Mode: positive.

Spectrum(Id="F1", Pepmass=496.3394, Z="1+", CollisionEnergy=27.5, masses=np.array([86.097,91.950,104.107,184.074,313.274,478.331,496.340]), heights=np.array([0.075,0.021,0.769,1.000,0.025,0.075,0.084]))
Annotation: Lipid: LPC 16:0 (C24H50NO7P, [M+H]+). Elutes at 3.9 min.
Annotated peaks: 86.097 C5H12N+; 104.107 C5H14NO+; 184.074 C5H15NO4P+; 478.331 C24H49NO6P+; 496.340 C24H51NO7P+ precursor

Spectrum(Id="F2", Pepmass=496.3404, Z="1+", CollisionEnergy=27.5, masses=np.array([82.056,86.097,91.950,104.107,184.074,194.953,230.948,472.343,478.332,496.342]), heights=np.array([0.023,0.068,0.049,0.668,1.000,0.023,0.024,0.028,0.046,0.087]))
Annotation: LPC 16:0, C24H50NO7P, [M+H]+; lysophosphatidylcholine by its class-specific fragments. Branching and the place of the chain on the backbone are not determined. Elutes at 4.3 min.
Annotated peaks: 86.097 C5H12N+; 104.107 C5H14NO+; 184.074 C5H15NO4P+; 478.332 C24H49NO6P+; 496.342 C24H51NO7P+ precursor

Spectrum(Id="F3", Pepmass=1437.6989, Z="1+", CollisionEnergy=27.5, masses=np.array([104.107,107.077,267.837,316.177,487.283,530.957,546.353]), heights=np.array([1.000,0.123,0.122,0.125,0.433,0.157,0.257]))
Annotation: Unassigned. Elutes at 4.1 min.

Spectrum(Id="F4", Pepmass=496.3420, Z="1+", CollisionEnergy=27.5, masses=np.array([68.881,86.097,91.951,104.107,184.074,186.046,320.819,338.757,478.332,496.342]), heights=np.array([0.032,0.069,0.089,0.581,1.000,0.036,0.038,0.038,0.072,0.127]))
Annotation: [M+H]+ of LPC 16:0, C24H50NO7P (rule-based lipid annotation). The spectrum gives chain length, not branching or attachment site. Elutes at 4.7 min.
Annotated peaks: 86.097 C5H12N+; 104.107 C5H14NO+; 184.074 C5H15NO4P+; 478.332 C24H49NO6P+; 496.342 C24H51NO7P+ precursor

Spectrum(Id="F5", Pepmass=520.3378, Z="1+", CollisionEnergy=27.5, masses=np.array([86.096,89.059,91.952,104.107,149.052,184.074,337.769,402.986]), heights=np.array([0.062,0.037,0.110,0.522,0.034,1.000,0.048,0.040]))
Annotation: Level 3: LPC 18:2 | C26H50NO7P | [M+H]+. Elutes at 4.1 min.
Annotated peaks: 86.096 C5H12N+; 104.107 C5H14NO+; 184.074 C5H15NO4P+

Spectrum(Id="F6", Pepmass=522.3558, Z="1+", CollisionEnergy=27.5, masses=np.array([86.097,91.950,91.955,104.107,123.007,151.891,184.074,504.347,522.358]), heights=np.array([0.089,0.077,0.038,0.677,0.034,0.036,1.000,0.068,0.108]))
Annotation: lysophosphatidylcholine; LPC 18:1; C26H52NO7P; [M+H]+. Elutes at 4.2 min.
Annotated peaks: 86.097 C5H12N+; 104.107 C5H14NO+; 184.074 C5H15NO4P+; 504.347 C26H51NO6P+; 522.358 C26H53NO7P+ precursor

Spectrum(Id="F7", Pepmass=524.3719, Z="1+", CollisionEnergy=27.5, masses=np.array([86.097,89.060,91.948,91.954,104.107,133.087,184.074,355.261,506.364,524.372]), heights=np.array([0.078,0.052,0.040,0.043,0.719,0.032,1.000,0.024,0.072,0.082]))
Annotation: Fragments are those of a lysophosphatidylcholine. Mass fits LPC 18:0, C26H54NO7P, as [M+H]+. Elutes at 4.9 min.
Annotated peaks: 86.097 C5H12N+; 104.107 C5H14NO+; 184.074 C5H15NO4P+; 506.364 C26H53NO6P+; 524.372 C26H55NO7P+ precursor

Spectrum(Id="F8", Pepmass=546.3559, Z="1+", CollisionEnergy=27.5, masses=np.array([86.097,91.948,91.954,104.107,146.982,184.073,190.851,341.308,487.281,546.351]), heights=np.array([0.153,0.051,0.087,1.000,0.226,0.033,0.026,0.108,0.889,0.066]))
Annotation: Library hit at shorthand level: LPC 18:0 | C26H54NO7P | [M+Na]+. Elutes at 4.7 min.
Annotated peaks: 86.097 C5H12N+; 104.107 C5H14NO+; 146.982 C2H5NaO4P+; 341.308 C21H41O3+; 487.281 C23H45NaO7P+; 546.351 C26H54NNaO7P+ precursor

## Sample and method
Acquired on: Thermo Q Exactive Orbitrap
Run type: pooled QC
This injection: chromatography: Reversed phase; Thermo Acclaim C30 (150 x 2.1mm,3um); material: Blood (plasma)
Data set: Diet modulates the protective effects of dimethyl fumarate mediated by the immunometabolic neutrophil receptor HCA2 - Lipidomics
